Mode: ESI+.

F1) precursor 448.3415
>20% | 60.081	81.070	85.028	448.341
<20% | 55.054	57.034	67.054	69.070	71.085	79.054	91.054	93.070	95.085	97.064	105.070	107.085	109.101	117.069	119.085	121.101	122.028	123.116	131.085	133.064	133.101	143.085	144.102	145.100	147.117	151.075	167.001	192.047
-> [M+H]+ of CAR 20:4, C27H45NO4; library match, given at the level the spectrum supports. The chain is known only by its carbons and double bonds. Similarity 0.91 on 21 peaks. Retention time: 412 s.
Peaks:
  55.054 = C4H7+
  57.034 = C3H5O+
  60.081 = C3H10N+
  67.054 = C5H7+
  69.070 = C5H9+
  79.054 = C6H7+
  81.070 = C6H9+
  85.028 = C4H5O2+
  91.054 = C7H7+
  93.070 = C7H9+
  95.085 = C7H11+
  105.070 = C8H9+
  107.085 = C8H11+
  109.101 = C8H13+
  117.069 = C9H9+
  119.085 = C9H11+
  121.101 = C9H13+
  131.085 = C10H11+
  133.101 = C10H13+
  144.102 = C7H14NO2+
  145.100 = C11H13+
  448.341 = precursor

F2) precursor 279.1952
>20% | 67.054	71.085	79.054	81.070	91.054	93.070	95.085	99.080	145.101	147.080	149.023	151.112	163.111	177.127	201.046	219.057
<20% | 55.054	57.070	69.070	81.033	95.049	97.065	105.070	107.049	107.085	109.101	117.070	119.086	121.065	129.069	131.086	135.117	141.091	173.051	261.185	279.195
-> Ion formula C17H27O3+; adduct and structure open. Estimated probability 0.99. Retention time: 413 s.
Peaks:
  55.054 = C4H7+
  57.070 = C4H9+
  67.054 = C5H7+
  69.070 = C5H9+
  71.085 = C5H11+
  79.054 = C6H7+
  81.033 = C5H5O+
  81.070 = C6H9+
  91.054 = C7H7+
  93.070 = C7H9+
  95.049 = C6H7O+
  95.085 = C7H11+
  97.065 = C6H9O+
  99.080 = C6H11O+
  105.070 = C8H9+
  107.049 = C7H7O+
  107.085 = C8H11+
  109.101 = C8H13+
  117.070 = C9H9+
  119.086 = C9H11+
  121.065 = C8H9O+
  129.069 = C10H9+
  131.086 = C10H11+
  135.117 = C10H15+
  141.091 = C8H13O2+
  145.101 = C11H13+
  147.080 = C10H11O+
  151.112 = C10H15O+
  163.111 = C11H15O+
  177.127 = C12H17O+
  261.185 = C17H25O2+
  279.195 = precursor

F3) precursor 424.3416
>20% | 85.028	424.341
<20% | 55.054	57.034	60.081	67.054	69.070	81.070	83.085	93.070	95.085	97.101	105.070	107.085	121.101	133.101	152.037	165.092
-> Ion formula C25H46NO4+; adduct and structure open. Class: Fatty Acyls. Estimated probability 1.00. Retention time: 414 s.
Peaks:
  55.054 = C4H7+
  60.081 = C3H10N+
  69.070 = C5H9+
  81.070 = C6H9+
  83.085 = C6H11+
  85.028 = C4H5O2+
  93.070 = C7H9+
  424.341 = precursor

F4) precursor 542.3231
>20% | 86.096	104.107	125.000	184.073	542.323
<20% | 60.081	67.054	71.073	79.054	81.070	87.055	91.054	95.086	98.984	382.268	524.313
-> lysophosphatidylcholine; LPC 20:5; C28H48NO7P; [M+H]+. Retention time: 414 s.
Peaks:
  60.081 = C3H10N+
  86.096 = C5H12N+
  98.984 = H4O4P+
  104.107 = C5H14NO+
  125.000 = C2H6O4P+
  184.073 = C5H15NO4P+
  524.313 = C28H47NO6P+
  542.323 = precursor

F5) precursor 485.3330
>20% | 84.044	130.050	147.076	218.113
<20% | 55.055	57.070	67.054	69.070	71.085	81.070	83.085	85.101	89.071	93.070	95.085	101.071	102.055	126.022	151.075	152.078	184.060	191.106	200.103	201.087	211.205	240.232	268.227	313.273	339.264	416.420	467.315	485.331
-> Ion C24H45N4O6+, likely [M+H]+ of C24H44N4O6; structure open. Class: Carboxylic acids and derivatives. Estimated probability 0.94. Retention time: 416 s.
Peaks:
  57.070 = C4H9+
  81.070 = C6H9+
  84.044 = C4H6NO+
  89.071 = C3H9N2O+
  95.085 = C7H11+
  101.071 = C4H9N2O+
  102.055 = C4H8NO2+
  130.050 = C5H8NO3+
  147.076 = C5H11N2O3+
  151.075 = C9H11O2+
  184.060 = C8H10NO4+
  201.087 = C8H13N2O4+
  218.113 = C8H16N3O4+
  268.227 = C16H30NO2+
  313.273 = C19H37O3+
  339.264 = C19H35N2O3+
  485.331 = precursor
Structure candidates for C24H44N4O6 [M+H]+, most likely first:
  CCCCCCCCCCCCCC(=O)NCC(=O)NC(C)C(=O)NC(CCC(N)=O)C(=O)O 0.49
  none of these 0.51

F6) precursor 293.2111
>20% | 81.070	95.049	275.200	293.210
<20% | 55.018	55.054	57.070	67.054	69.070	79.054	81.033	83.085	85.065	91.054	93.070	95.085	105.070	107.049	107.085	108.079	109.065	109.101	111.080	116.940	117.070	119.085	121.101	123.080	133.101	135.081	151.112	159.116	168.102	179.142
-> Ion formula C18H29O3+; adduct and structure open. Class: Fatty Acyls. Estimated probability 1.00. Retention time: 417 s.
Peaks:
  55.018 = C3H3O+
  55.054 = C4H7+
  57.070 = C4H9+
  67.054 = C5H7+
  69.070 = C5H9+
  79.054 = C6H7+
  81.033 = C5H5O+
  81.070 = C6H9+
  83.085 = C6H11+
  85.065 = C5H9O+
  91.054 = C7H7+
  93.070 = C7H9+
  95.049 = C6H7O+
  95.085 = C7H11+
  105.070 = C8H9+
  107.049 = C7H7O+
  107.085 = C8H11+
  109.065 = C7H9O+
  109.101 = C8H13+
  111.080 = C7H11O+
  117.070 = C9H9+
  119.085 = C9H11+
  121.101 = C9H13+
  123.080 = C8H11O+
  133.101 = C10H13+
  135.081 = C9H11O+
  151.112 = C10H15O+
  159.116 = C12H15+
  179.142 = C12H19O+
  275.200 = C18H27O2+
  293.210 = precursor

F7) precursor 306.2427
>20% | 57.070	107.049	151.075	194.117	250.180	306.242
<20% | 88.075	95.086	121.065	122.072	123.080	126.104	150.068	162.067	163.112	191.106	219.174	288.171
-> Ion formula C19H32NO2+; adduct and structure open. Class: Benzene and substituted derivatives. Estimated probability 1.00. Retention time: 418 s.
Peaks:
  57.070 = C4H9+
  88.075 = C4H10NO+
  107.049 = C7H7O+
  151.075 = C9H11O2+
  163.112 = C11H15O+
  191.106 = C12H15O2+
  194.117 = C11H16NO2+
  250.180 = C15H24NO2+
  306.242 = precursor

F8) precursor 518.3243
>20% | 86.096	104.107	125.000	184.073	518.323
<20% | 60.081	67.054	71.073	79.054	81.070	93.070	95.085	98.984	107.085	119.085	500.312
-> Fragments are those of a lysophosphatidylcholine. Mass fits LPC 18:3, C26H48NO7P, as [M+H]+. Retention time: 424 s.
Peaks:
  60.081 = C3H10N+
  67.054 = C5H7+
  86.096 = C5H12N+
  93.070 = C7H9+
  104.107 = C5H14NO+
  125.000 = C2H6O4P+
  184.073 = C5H15NO4P+
  500.312 = C26H47NO6P+
  518.323 = precursor

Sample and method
Source: Mus musculus
Acquired on: Q Exactive
Study: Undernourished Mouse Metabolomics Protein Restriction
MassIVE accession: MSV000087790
